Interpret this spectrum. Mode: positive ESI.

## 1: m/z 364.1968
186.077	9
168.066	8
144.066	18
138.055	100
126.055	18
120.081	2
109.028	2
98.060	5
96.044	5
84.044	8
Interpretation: Ion C16H30NO8+, likely [M+H]+ of C16H29NO8; structure open. Likely class: Organooxygen compounds. Confidence 0.91. Elutes at 4.1 min.
Assigned peaks: 84.044 = C4H6NO+ | 96.044 = C5H6NO+ | 98.060 = C5H8NO+ | 126.055 = C6H8NO2+ | 138.055 = C7H8NO2+ | 144.066 = C6H10NO3+ | 168.066 = C8H10NO3+ | 186.077 = C8H12NO4+

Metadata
Species: Streptomyces coelicolor
Acquired on: Orbitrap ID-X
Method: Orbitrap ID-X LC-MS/MS
Extract: butanol
Data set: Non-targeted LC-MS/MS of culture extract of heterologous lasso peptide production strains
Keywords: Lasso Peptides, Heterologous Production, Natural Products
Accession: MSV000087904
